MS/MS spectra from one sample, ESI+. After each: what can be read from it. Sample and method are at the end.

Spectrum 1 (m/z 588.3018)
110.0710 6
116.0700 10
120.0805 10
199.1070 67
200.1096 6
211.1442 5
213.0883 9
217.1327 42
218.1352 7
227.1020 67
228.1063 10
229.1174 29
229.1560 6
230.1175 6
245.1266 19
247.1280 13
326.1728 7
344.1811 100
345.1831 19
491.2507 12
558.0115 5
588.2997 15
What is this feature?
Ion C29H42N5O8+, likely [M+H]+ of C29H41N5O8; structure open. Confidence 0.98. Retention time: 3.5 min.
Structure candidates for C29H41N5O8 [M+H]+, most likely first: CC(C)C(NC(=O)C(CCC(=O)O)NC(=O)C1CCCN1C(=O)C(Cc1ccccc1)NC(=O)C1CCCN1)C(=O)O (in silico) 0.18; CC(C)C(NC(=O)C(CCC(=O)O)NC(=O)C1CCCN1C(=O)C1CCCN1C(=O)C(N)Cc1ccccc1)C(=O)O (in silico) 0.03; not listed 0.79
Fragment ions: 588.2997 C29H42N5O8+ (precursor); 491.2507 C24H35N4O7+ (C5H7NO lost); 247.1280 C10H19N2O5+; 230.1175 C14H16NO2+; 229.1560 C11H21N2O3+; 229.1174 C10H17N2O4+; 227.1020 C10H15N2O4+; 217.1327 C13H17N2O+; 213.0883 C9H13N2O4+; 211.1442 C11H19N2O2+; 199.1070 C9H15N2O3+; 120.0805 C8H10N+; 116.0700 C5H10NO2+; 110.0710 C5H8N3+

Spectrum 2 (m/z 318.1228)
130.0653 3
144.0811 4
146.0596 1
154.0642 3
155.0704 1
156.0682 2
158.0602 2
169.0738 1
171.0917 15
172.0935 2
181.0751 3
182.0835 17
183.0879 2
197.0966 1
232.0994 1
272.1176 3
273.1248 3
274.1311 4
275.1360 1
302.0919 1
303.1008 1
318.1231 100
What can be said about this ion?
Ion formula C19H16N3O2+; adduct and structure open. Confidence 0.95. Retention time: 3.7 min.
Fragment ions: 318.1231 C19H16N3O2+ (precursor); 302.0919 C18H12N3O2+ (CH4 lost); 274.1311 C18H16N3+ (CO2 lost); 272.1176 C18H14N3+ (CH2O2 lost); 197.0966 C14H13O+; 181.0751 C12H9N2+; 171.0917 C11H11N2+; 158.0602 C10H8NO+; 154.0642 C11H8N+; 146.0596 C9H8NO+; 144.0811 C10H10N+; 130.0653 C9H8N+

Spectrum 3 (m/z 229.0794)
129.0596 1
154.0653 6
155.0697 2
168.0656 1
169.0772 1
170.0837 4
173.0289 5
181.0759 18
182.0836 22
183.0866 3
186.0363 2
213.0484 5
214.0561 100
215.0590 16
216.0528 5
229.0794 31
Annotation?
Ion C13H13N2S+, likely [M+H]+ of C13H12N2S; structure open. Confidence 0.99. Retention time: 3.9 min.
Structure candidates for C13H12N2S [M+H]+, most likely first: 1-methyl-4-methylthio-beta-carboline, CSc1cnc(C)c2[nH]c3ccccc3c12 0.41; CSc1ccc2c(c1)[nH]c1c(C)nccc12 (in silico) 0.03; CSc1cc2c([nH]c3ccccc32)c(C)n1 (in silico) 0.03; not listed 0.53
Fragment ions: 229.0794 C13H13N2S+ (precursor); 213.0484 C12H9N2S+ (CH4 lost); 181.0759 C12H9N2+ (CH4S lost); 154.0653 C11H8N+ (C2H5NS lost)

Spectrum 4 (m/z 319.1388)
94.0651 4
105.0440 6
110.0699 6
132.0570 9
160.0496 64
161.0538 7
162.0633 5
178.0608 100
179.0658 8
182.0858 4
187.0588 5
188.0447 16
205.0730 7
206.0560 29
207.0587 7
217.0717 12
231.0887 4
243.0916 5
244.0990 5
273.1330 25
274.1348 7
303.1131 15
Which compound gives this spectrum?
Ion C15H19N4O4+, likely [M+H]+ of C15H18N4O4; structure open. Confidence 0.93. Retention time: 4.2 min.
Fragment ions: 273.1330 C14H17N4O2+ (CH2O2 lost); 244.0990 C14H14NO3+ (CH5N3O lost); 231.0887 C11H11N4O2+ (C4H8O2 lost); 217.0717 C10H9N4O2+; 206.0560 C9H8N3O3+; 205.0730 C9H9N4O2+; 188.0447 C9H6N3O2+; 178.0608 C8H8N3O2+; 160.0496 C8H6N3O+; 110.0699 C5H8N3+; 105.0440 C6H5N2+

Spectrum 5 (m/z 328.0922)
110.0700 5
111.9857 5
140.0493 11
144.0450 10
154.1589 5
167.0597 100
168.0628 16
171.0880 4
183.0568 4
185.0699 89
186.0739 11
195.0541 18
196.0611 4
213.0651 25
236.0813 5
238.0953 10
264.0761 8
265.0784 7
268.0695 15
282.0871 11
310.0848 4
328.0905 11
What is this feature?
Ion C16H14N3O5+, likely [M+H]+ of C16H13N3O5; structure open. Confidence 0.97. Retention time: 4.5 min.
Structure candidates for C16H13N3O5 [M+H]+, most likely first: O=C(O)CC(NC(=O)c1nccc2c1[nH]c1ccccc12)C(=O)O (in silico) 0.14; O=C(O)CC(NC(=O)c1cc2c(cn1)[nH]c1ccccc12)C(=O)O (in silico) 0.07; not listed 0.79
Fragment ions: 328.0905 C16H14N3O5+ (precursor); 282.0871 C15H12N3O3+ (CH2O2 lost); 268.0695 C14H10N3O3+ (C2H4O2 lost); 264.0761 C15H10N3O2+ (CH2O2 + H2O lost); 236.0813 C14H10N3O+ (C2H4O4 lost); 213.0651 C12H9N2O2+; 195.0541 C12H7N2O+; 185.0699 C11H9N2O+; 183.0568 C11H7N2O+; 167.0597 C11H7N2+; 144.0450 C9H6NO+; 140.0493 C10H6N+; 110.0700 C5H8N3+

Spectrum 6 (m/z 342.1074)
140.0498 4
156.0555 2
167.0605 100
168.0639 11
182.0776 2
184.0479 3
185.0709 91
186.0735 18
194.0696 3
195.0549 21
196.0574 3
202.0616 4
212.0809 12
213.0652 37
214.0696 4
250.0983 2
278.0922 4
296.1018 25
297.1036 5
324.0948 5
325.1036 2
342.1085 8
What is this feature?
Ion C17H16N3O5+, likely [M+H]+ of C17H15N3O5; structure open. Confidence 0.99. Retention time: 4.5 min.
Structure candidates for C17H15N3O5 [M+H]+, most likely first: O=C(O)CCC(NC(=O)c1cc2c(cn1)[nH]c1ccccc12)C(=O)O (in silico) 0.12; O=C(O)CCC(NC(=O)c1nccc2c1[nH]c1ccccc12)C(=O)O (in silico) 0.08; not listed 0.80
Fragment ions: 342.1085 C17H16N3O5+ (precursor); 324.0948 C17H14N3O4+ (H2O lost); 296.1018 C16H14N3O3+ (CH2O2 lost); 213.0652 C12H9N2O2+; 212.0809 C12H10N3O+; 202.0616 C10H8N3O2+; 195.0549 C12H7N2O+; 185.0709 C11H9N2O+; 167.0605 C11H7N2+; 140.0498 C10H6N+

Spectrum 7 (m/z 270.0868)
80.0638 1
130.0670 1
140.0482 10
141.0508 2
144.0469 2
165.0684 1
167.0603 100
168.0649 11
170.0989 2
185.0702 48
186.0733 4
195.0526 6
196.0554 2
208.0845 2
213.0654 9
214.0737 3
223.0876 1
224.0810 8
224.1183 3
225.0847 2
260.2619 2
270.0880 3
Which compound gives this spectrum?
Ion C14H12N3O3+, likely [M+H]+ of C14H11N3O3; structure open. Confidence 0.98. Retention time: 4.6 min.
Structure candidates for C14H11N3O3 [M+H]+, most likely first: O=C(O)CNC(=O)c1cc2c(cn1)[nH]c1ccccc12 (in silico) 0.09; O=C(O)CNC(=O)c1nccc2c1[nH]c1ccccc12 (in silico) 0.08; not listed 0.83
Fragment ions: 270.0880 C14H12N3O3+ (precursor); 224.0810 C13H10N3O+ (CH2O2 lost); 213.0654 C12H9N2O2+ (C2H3NO lost); 185.0702 C11H9N2O+ (C3H3NO2 lost); 167.0603 C11H7N2+; 140.0482 C10H6N+

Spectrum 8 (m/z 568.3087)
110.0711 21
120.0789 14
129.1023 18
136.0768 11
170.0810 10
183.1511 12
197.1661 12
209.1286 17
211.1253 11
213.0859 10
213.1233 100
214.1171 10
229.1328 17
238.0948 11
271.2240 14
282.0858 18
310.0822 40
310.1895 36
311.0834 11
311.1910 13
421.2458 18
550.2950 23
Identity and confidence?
Unassigned. Retention time: 4.9 min.

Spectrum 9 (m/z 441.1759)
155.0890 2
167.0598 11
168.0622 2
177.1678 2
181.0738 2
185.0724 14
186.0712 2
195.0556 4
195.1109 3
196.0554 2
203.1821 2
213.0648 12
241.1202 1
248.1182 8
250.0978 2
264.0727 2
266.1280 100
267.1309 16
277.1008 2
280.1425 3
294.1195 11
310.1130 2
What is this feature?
Ion C22H25N4O6+, likely [M+H]+ of C22H24N4O6; structure open. Confidence 0.96. Retention time: 5.0 min.
Structure candidates for C22H24N4O6 [M+H]+, most likely first: CC(C)C(NC(=O)c1cc2c(cn1)[nH]c1ccccc12)C(=O)NC(CCC(=O)O)C(=O)O (in silico) 0.22; not listed 0.78
Fragment ions: 266.1280 C16H16N3O+; 248.1182 C16H14N3+; 213.0648 C12H9N2O2+; 195.0556 C12H7N2O+; 185.0724 C11H9N2O+; 167.0598 C11H7N2+

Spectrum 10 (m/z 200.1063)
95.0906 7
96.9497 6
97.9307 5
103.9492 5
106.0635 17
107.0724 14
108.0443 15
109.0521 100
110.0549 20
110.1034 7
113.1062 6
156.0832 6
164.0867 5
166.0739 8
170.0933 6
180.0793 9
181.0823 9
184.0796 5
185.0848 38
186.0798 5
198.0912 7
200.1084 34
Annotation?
Ion C13H14NO+, likely [M+H]+ of C13H13NO; structure open. Confidence 0.97. Retention time: 5.3 min.
Structure candidates for C13H13NO [M+H]+, most likely first: p-(p-Toluidino)phenol, Cc1ccc(Nc2ccc(O)cc2)cc1 0.31; 3-(4-methylanilino)phenol, Cc1ccc(Nc2cccc(O)c2)cc1 0.05; 4-(3-methylanilino)phenol, Cc1cccc(Nc2ccc(O)cc2)c1 0.05; not listed 0.59
Fragment ions: 200.1084 C13H14NO+ (precursor); 108.0443 C6H6NO+ (C7H8 lost); 106.0635 C7H8N+ (C6H6O lost)

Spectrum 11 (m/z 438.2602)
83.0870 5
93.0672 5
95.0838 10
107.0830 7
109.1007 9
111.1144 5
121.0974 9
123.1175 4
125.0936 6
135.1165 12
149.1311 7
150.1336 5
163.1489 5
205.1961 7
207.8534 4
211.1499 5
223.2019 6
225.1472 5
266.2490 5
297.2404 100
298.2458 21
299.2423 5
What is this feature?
lysophosphatidylethanolamine; LPE 15:1; C20H40NO7P; [M+H]+. The chain is known only by its carbons and double bonds. Retention time: 5.7 min.
Fragment ions: 297.2404 C18H33O3+; 266.2490 C17H32NO+; 225.1472 C13H21O3+; 211.1499 C16H19+; 205.1961 C15H25+; 163.1489 C12H19+; 149.1311 C11H17+; 135.1165 C10H15+; 123.1175 C9H15+; 109.1007 C8H13+; 95.0838 C7H11+; 83.0870 C6H11+

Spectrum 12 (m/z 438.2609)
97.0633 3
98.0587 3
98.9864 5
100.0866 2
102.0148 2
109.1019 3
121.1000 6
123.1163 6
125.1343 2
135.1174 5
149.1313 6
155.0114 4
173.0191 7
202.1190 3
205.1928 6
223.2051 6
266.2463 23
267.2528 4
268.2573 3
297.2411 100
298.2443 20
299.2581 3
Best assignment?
Fragments are those of a lysophosphatidylethanolamine. Mass fits LPE 15:1, C20H40NO7P, as [M+H]+. Retention time: 5.8 min.
Fragment ions: 297.2411 C18H33O3+; 266.2463 C17H32NO+; 223.2051 C15H27O+; 205.1928 C15H25+; 173.0191 C3H10O6P+; 149.1313 C11H17+; 135.1174 C10H15+; 123.1163 C9H15+; 121.1000 C9H13+

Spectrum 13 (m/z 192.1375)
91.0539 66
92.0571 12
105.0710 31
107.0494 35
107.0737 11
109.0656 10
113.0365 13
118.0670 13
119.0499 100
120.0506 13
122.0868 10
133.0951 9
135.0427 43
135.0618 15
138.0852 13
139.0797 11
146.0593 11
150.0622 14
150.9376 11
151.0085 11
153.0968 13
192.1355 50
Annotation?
Ion C12H18NO+, likely [M+H]+ of C12H17NO; structure open. Confidence 0.94. Retention time: 5.9 min.
Structure candidates for C12H17NO [M+H]+, most likely first: DEET, CCN(CC)C(=O)c1cccc(C)c1 0.34; not listed 0.66
Fragment ions: 119.0499 C8H7O+ (C4H11N lost); 118.0670 C8H8N+ (C4H10O lost); 109.0656 C7H9O+ (C5H9N lost); 107.0494 C7H7O+ (C5H11N lost); 105.0710 C8H9+ (C4H9NO lost); 91.0539 C7H7+

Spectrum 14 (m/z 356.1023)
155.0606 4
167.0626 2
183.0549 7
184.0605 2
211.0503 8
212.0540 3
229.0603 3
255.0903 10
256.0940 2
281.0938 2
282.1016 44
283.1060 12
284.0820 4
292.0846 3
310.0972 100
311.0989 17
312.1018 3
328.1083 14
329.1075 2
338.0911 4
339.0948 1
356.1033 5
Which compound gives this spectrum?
Ion C21H14N3O3+, likely [M+H]+ of C21H13N3O3; structure open. Confidence 0.99. Retention time: 6.0 min.
Structure candidates for C21H13N3O3 [M+H]+, most likely first: Pityriacitrin B, O=C(O)c1cc2c([nH]c3ccccc32)c(C(=O)c2c[nH]c3ccccc23)n1 0.43; O=C(O)c1cc2c([nH]c3ccccc32)c(=O)c(-c2c[nH]c3ccccc23)n1 0.10; not listed 0.47
Fragment ions: 356.1033 C21H14N3O3+ (precursor); 338.0911 C21H12N3O2+ (H2O lost); 328.1083 C20H14N3O2+ (CO lost); 310.0972 C20H12N3O+ (CH2O2 lost); 282.1016 C19H12N3+ (C2H2O3 lost); 255.0903 C18H11N2+; 211.0503 C12H7N2O2+; 183.0549 C11H7N2O+

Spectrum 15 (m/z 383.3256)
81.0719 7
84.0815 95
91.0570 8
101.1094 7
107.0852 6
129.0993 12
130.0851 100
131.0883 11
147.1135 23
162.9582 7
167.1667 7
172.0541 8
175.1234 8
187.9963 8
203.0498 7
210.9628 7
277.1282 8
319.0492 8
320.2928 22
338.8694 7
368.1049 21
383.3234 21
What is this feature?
Ion C22H43N2O3+, likely [M+H]+ of C22H42N2O3; structure open. Class: Carboxylic acids and derivatives. Confidence 0.96. Retention time: 6.0 min.
Fragment ions: 383.3234 C22H43N2O3+ (precursor); 320.2928 C21H38NO+ (CH5NO2 lost); 175.1234 C11H15N2+; 147.1135 C6H15N2O2+; 130.0851 C6H12NO2+; 107.0852 C8H11+; 84.0815 C5H10N+

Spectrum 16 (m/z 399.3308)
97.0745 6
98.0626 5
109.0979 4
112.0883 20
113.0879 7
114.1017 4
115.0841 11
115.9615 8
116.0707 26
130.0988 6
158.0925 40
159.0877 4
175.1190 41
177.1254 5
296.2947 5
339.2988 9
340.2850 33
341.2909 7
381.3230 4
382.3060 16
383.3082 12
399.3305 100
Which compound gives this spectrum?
Ion C21H43N4O3+, likely [M+H]+ of C21H42N4O3; structure open. Confidence 0.95. Retention time: 6.1 min.
Fragment ions: 399.3305 C21H43N4O3+ (precursor); 382.3060 C21H40N3O3+ (NH3 lost); 381.3230 C21H41N4O2+ (H2O lost); 340.2850 C20H38NO3+ (CH5N3 lost); 339.2988 C20H39N2O2+ (CH4N2O lost); 296.2947 C19H38NO+; 175.1190 C6H15N4O2+; 159.0877 C5H11N4O2+; 158.0925 C6H12N3O2+; 116.0707 C5H10NO2+; 114.1017 C5H12N3+; 97.0745 C5H9N2+

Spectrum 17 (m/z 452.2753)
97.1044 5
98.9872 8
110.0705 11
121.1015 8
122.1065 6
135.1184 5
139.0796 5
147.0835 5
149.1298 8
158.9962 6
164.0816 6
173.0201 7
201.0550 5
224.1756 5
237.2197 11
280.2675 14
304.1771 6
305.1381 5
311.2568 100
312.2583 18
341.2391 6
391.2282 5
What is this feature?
Fragments are those of a lysophosphatidylethanolamine. Mass fits LPE 16:1, C21H42NO7P, as [M+H]+. The chain is known only by its carbons and double bonds. Retention time: 6.1 min.
Fragment ions: 391.2282 C19H36O6P+ (C2H7NO lost); 311.2568 C19H35O3+; 237.2197 C16H29O+; 201.0550 C12H9O3+; 173.0201 C3H10O6P+; 135.1184 C10H15+; 121.1015 C9H13+

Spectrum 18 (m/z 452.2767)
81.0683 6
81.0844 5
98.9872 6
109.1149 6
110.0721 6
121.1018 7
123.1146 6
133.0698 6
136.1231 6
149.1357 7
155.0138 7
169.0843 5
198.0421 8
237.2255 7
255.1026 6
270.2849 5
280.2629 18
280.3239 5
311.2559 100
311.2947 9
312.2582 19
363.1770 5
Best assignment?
Fragments are those of a lysophosphatidylethanolamine. Mass fits LPE 16:1, C21H42NO7P, as [M+H]+. Retention time: 6.1 min.
Fragment ions: 311.2947 C20H39O2+; 311.2559 C19H35O3+; 280.2629 C18H34NO+; 169.0843 C9H13O3+; 121.1018 C9H13+; 81.0683 C6H9+

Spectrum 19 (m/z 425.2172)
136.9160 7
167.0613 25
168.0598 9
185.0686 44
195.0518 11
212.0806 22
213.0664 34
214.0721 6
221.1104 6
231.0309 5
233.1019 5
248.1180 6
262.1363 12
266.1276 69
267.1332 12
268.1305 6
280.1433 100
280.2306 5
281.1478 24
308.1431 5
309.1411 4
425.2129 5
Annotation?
Ion C23H29N4O4+, likely [M+H]+ of C23H28N4O4; structure open. Class: Carboxylic acids and derivatives. Confidence 0.97. Retention time: 6.1 min.
Structure candidates for C23H28N4O4 [M+H]+, most likely first: CC(C)CC(NC(=O)c1cc2c(cn1)[nH]c1ccccc12)C(=O)NC(C(=O)O)C(C)C 0.22; CCC(C)C(NC(=O)c1cc2c(cn1)[nH]c1ccccc12)C(=O)NC(C(=O)O)C(C)C 0.19; not listed 0.59
Fragment ions: 309.1411 C22H17N2+; 308.1431 C18H18N3O2+; 280.1433 C17H18N3O+; 266.1276 C16H16N3O+; 262.1363 C17H16N3+; 248.1180 C16H14N3+; 233.1019 C11H13N4O2+; 213.0664 C12H9N2O2+; 212.0806 C12H10N3O+; 195.0518 C7H7N4O3+; 167.0613 C11H7N2+

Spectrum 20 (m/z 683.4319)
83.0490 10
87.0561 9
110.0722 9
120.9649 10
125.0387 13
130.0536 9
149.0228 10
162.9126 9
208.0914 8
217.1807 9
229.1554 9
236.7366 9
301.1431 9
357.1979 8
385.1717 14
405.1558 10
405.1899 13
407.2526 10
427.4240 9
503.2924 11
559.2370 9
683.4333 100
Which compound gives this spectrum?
Unassigned. Retention time: 7.2 min.

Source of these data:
Source given for the study: environmental samples
Instrument: maXis
Preparation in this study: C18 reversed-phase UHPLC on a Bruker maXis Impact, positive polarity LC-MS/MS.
Setting: cave
Material: bacterial isolate
Title: Cave Bacteria Metabolic Profiling
Keywords: Cave Bacteria
